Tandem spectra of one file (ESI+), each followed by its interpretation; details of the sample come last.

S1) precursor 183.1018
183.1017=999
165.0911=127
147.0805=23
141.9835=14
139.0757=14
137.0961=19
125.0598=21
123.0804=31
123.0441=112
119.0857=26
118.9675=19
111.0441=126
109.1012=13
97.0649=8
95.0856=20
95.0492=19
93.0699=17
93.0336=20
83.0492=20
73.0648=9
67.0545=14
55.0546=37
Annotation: Ion formula C10H15O3+; adduct and structure open. Estimated probability 1.00. RT = 621 s.
Fragment ions: 183.1017: precursor; 165.0911: C10H13O2+ loss of H2O; 147.0805: C10H11O+ loss of 2 H2O; 139.0757: C8H11O2+ loss of C2H4O; 137.0961: C9H13O+ loss of CH2O2; 125.0598: C7H9O2+ loss of C3H6O; 123.0804: C8H11O+ loss of C2H4O2; 123.0441: C7H7O2+ loss of C3H8O; 119.0857: C9H11+ loss of CH2O2 + H2O; 111.0441: C6H7O2+ loss of C4H8O; 109.1012: C8H13+ loss of C2H2O3; 97.0649: C6H9O+ loss of C4H6O2; 95.0856: C7H11+ loss of C3H4O3; 95.0492: C6H7O+ loss of C4H8O2; 93.0699: C7H9+ loss of C3H6O3; 93.0336: C6H5O+ loss of C4H10O2; 83.0492: C5H7O+ loss of C5H8O2; 73.0648: C4H9O+ loss of C6H6O2; 67.0545: C5H7+ loss of C5H8O3; 55.0546: C4H7+ loss of C6H8O3

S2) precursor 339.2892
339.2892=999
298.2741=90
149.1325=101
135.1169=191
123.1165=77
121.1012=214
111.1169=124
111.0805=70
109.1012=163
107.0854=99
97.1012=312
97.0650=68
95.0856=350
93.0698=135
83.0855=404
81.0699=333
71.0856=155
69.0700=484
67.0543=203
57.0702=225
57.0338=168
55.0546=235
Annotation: Ion formula C21H39O3+; adduct and structure open. Class: Glycerolipids. Estimated probability 1.00. RT = 626 s.
Fragment ions: 339.2892: precursor; 149.1325: C11H17+ loss of C10H22O3; 135.1169: C10H15+; 123.1165: C9H15+; 121.1012: C9H13+; 111.1169: C8H15+; 111.0805: C7H11O+; 109.1012: C8H13+; 107.0854: C8H11+; 97.1012: C7H13+; 97.0650: C6H9O+; 95.0856: C7H11+; 93.0698: C7H9+; 83.0855: C6H11+; 81.0699: C6H9+; 71.0856: C5H11+; 69.0700: C5H9+; 67.0543: C5H7+; 57.0702: C4H9+; 57.0338: C3H5O+; 55.0546: C4H7+

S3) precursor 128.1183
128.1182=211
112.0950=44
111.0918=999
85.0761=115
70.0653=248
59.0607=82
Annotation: Ion formula C6H14N3+; adduct and structure open. Estimated probability 1.00. RT = 623 s.
Candidates for C6H13N3 [M+H]+, with the chance of each: 2-(2-methyl-4,5-dihydroimidazol-1-yl)ethanamine, CC1=NCCN1CCN, p=0.10; something else, p=0.90
Fragment ions: 128.1182: precursor; 111.0918: C6H11N2+ loss of NH3; 85.0761: C4H9N2+ loss of C2H5N; 70.0653: C4H8N+ loss of C2H6N2; 59.0607: C2H7N2+ loss of C4H7N

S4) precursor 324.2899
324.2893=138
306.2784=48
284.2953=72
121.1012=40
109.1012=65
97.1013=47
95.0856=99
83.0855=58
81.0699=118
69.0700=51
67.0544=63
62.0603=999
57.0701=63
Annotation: Ion formula C20H38NO2+; adduct and structure open. Estimated probability 1.00. RT = 628 s.
Fragment ions: 324.2893: precursor; 306.2784: C20H36NO+ loss of H2O; 121.1012: C9H13+; 109.1012: C8H13+; 97.1013: C7H13+; 95.0856: C7H11+; 83.0855: C6H11+; 81.0699: C6H9+; 69.0700: C5H9+; 67.0544: C5H7+; 62.0603: C2H8NO+; 57.0701: C4H9+

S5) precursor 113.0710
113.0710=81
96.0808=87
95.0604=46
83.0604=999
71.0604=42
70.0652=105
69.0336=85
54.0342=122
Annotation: Ion formula C5H9N2O+; adduct and structure open. Estimated probability 1.00. RT = 626 s.
Fragment ions: 113.0710: precursor; 95.0604: C5H7N2+ loss of H2O; 83.0604: C4H7N2+ loss of CH2O; 71.0604: C3H7N2+ loss of C2H2O; 70.0652: C4H8N+ loss of HNCO; 69.0336: C4H5O+ loss of CH4N2; 54.0342: C3H4N+ loss of C2H5NO

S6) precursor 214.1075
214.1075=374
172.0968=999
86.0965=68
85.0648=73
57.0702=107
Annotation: Ion formula C10H16NO4+; adduct and structure open. Estimated probability 1.00. RT = 628 s.
Fragment ions: 214.1075: precursor; 172.0968: C8H14NO3+ loss of C2H2O; 86.0965: C5H12N+ loss of C5H4O4; 85.0648: C5H9O+ loss of C5H7NO3; 57.0702: C4H9+ loss of C6H7NO4

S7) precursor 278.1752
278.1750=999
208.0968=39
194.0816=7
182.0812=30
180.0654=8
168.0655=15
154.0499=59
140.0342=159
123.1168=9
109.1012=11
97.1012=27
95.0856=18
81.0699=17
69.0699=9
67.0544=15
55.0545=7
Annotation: Ion C16H24NO3+, likely [M+H]+ of C16H23NO3; structure open. Estimated probability 0.91. RT = 622 s.
Candidates for C16H23NO3 [M+H]+, with the chance of each: Cordypyridone B, C=CC1(C)CC(C)CC(C)C1c1c(O)ccn(O)c1=O, p=0.33; CC1CC(C)C2c3c(ccn(O)c3=O)OC(C)C2(C)C1, p=0.16; C=CCC1CC(C)CC(C)C1c1c(O)ccn(O)c1=O, p=0.12; Hypocrellutin A, CC1CC(C)C2c3c(ccn(O)c3=O)OC(C)(C1)C2C, p=0.10; something else, p=0.29
Fragment ions: 278.1750: precursor; 208.0968: C11H14NO3+ loss of C5H10; 194.0816: C10H12NO3+ loss of C6H12; 182.0812: C9H12NO3+ loss of C7H12; 180.0654: C9H10NO3+ loss of C7H14; 168.0655: C8H10NO3+ loss of C8H14; 154.0499: C7H8NO3+ loss of C9H16; 140.0342: C6H6NO3+ loss of C10H18; 123.1168: C9H15+ loss of C7H9NO3; 109.1012: C8H13+ loss of C8H11NO3; 97.1012: C7H13+ loss of C9H11NO3; 95.0856: C7H11+ loss of C9H13NO3; 81.0699: C6H9+ loss of C10H15NO3; 69.0699: C5H9+; 67.0544: C5H7+; 55.0545: C4H7+

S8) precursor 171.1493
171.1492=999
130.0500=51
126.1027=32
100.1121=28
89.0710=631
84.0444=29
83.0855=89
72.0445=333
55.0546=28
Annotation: Ion C9H19N2O+, likely [M+H]+ of C9H18N2O; structure open. Estimated probability 0.92. RT = 624 s.
Candidates for C9H18N2O [M+H]+, with the chance of each: 3-Cyclohexyl-1,1-dimethylurea, CN(C)C(=O)NC1CCCCC1, p=0.14; something else, p=0.86
Fragment ions: 171.1492: precursor; 100.1121: C6H14N+ loss of C3H5NO; 89.0710: C3H9N2O+ loss of C6H10; 84.0444: C4H6NO+ loss of C5H13N; 83.0855: C6H11+ loss of C3H8N2O; 72.0445: C3H6NO+ loss of C6H13N; 55.0546: C4H7+ loss of C5H12N2O

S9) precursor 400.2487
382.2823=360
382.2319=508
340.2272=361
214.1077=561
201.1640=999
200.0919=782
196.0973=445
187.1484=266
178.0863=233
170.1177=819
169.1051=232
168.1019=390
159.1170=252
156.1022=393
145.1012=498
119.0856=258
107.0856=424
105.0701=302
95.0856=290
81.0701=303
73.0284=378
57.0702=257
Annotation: Ion C24H34NO4+, likely [M+H]+ of C24H33NO4; structure open. Estimated probability 0.94. RT = 625 s.
Candidates for C24H33NO4 [M+H]+, with the chance of each: CC=CC=CC1C=CC2CC(C)CCC2C1(C)C(=O)C1C(=O)NC(C(C)O)C1=O, p=0.17; CC=CC=CC1C=CC2CC(C)CCC2C1(C)C(=O)C1=C(O)C(CO)N(C)C1=O (in silico), p=0.07; something else, p=0.76
Fragment ions: 340.2272: C22H30NO2+ loss of C2H4O2; 214.1077: C10H16NO4+ loss of C14H18; 201.1640: C15H21+ loss of C9H13NO4; 200.0919: C9H14NO4+; 196.0973: C10H14NO3+; 187.1484: C14H19+; 178.0863: C10H12NO2+; 170.1177: C9H16NO2+; 168.1019: C9H14NO2+; 159.1170: C12H15+; 156.1022: C8H14NO2+; 145.1012: C11H13+; 119.0856: C9H11+; 107.0856: C8H11+; 105.0701: C8H9+; 95.0856: C7H11+; 81.0701: C6H9+; 73.0284: C3H5O2+; 57.0702: C4H9+

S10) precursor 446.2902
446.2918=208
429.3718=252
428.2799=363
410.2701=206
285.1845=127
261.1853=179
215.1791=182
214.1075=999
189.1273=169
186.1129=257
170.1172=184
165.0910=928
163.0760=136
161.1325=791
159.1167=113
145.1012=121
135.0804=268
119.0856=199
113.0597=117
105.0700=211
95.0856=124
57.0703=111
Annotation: Ion formula C26H40NO5+; adduct and structure open. Estimated probability 1.00. RT = 625 s.
Fragment ions: 446.2918: precursor; 428.2799: C26H38NO4+ loss of H2O; 410.2701: C26H36NO3+ loss of 2 H2O; 285.1845: C19H25O2+ loss of C7H15NO3; 261.1853: C17H25O2+ loss of C9H15NO3; 215.1791: C16H23+; 214.1075: C10H16NO4+; 189.1273: C13H17O+; 186.1129: C9H16NO3+; 170.1172: C9H16NO2+; 165.0910: C10H13O2+; 163.0760: C10H11O2+; 161.1325: C12H17+; 159.1167: C12H15+; 145.1012: C11H13+; 135.0804: C9H11O+; 119.0856: C9H11+; 113.0597: C6H9O2+; 105.0700: C8H9+; 95.0856: C7H11+; 57.0703: C4H9+

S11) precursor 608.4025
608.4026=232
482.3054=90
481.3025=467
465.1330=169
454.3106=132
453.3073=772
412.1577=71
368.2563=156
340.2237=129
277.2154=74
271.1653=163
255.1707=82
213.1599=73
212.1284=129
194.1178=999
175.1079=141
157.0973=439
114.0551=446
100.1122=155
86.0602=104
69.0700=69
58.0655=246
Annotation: Ion C31H54N5O7+, likely [M+H]+ of C31H53N5O7; structure open. Estimated probability 0.99. RT = 623 s.
Candidates for C31H53N5O7 [M+H]+, with the chance of each: CCC(C)C1NC(=O)C2CCCN2C(=O)C(C(C)CC)OC(=O)CCNC(=O)C(C)N(C)C(=O)C(C(C)CC)N(C)C1=O, p=0.07; CCC(C)C1N=C(O)C2CCCN2C(=O)C(CC(C)C)OC(=O)CCN=C(O)C(C)N(C)C(=O)C(C(C)CC)N(C)C1=O, p=0.06; something else, p=0.87
Fragment ions: 608.4026: precursor; 481.3025: C24H41N4O6+ loss of C7H13NO; 453.3073: C23H41N4O5+ loss of C8H13NO2; 340.2237: C17H30N3O4+; 271.1653: C13H23N2O4+; 255.1707: C13H23N2O3+; 213.1599: C11H21N2O2+; 212.1284: C11H18NO3+; 194.1178: C11H16NO2+; 175.1079: C7H15N2O3+; 157.0973: C7H13N2O2+; 114.0551: C5H8NO2+; 100.1122: C6H14N+; 86.0602: C4H8NO+; 69.0700: C5H9+; 58.0655: C3H8N+

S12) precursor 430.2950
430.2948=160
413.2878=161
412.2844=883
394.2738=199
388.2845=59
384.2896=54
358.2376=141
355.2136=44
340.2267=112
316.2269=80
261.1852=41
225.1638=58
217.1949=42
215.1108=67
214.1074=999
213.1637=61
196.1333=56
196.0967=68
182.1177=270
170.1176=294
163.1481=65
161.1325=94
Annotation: Level 2: C26H39NO4 | [M+H]+ | CCC(C)c1c(O)c(C(=O)C2C3C(C)CC(C)CC3C=CC2C2(C)OC2C)c(O)n1C. RT = 628 s.
Fragment ions: 430.2948: precursor; 412.2844: C26H38NO3+ loss of H2O; 394.2738: C26H36NO2+ loss of 2 H2O; 388.2845: C24H38NO3+ loss of C2H2O; 384.2896: C25H38NO2+ loss of CH2O2; 358.2376: C22H32NO3+ (piece *C1C=CC2CC(C)CC(C)C2C1C(=O)c1c(O)c(C(C)CC)n(C)c1O); 340.2267: C22H30NO2+ loss of C4H10O2; 316.2269: C20H30NO2+ loss of C6H10O2; 261.1852: C17H25O2+ (piece *C(=O)C1C2C(C)CC(C)CC2C=CC1C1(C)OC1C); 225.1638: C17H21+; 217.1949: C16H25+; 214.1074: C10H16NO4+; 213.1637: C16H21+; 196.1333: C11H18NO2+; 196.0967: C10H14NO3+ (piece *C(=O)c1c(O)c(C(C)CC)n(C)c1O); 182.1177: C10H16NO2+; 170.1176: C9H16NO2+ (piece *c1c(O)c(C(C)CC)n(C)c1O); 163.1481: C12H19+; 161.1325: C12H17+

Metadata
Source: Alternaria
MS platform: Q Exactive
Method: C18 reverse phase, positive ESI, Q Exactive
Extract: ethyl acetate
Time: 3 weeks
Material: fungal culture extract
Study: Chemical and Genetic Fungal Diversity
Keywords: LCMS, ALTERNARIA
Repository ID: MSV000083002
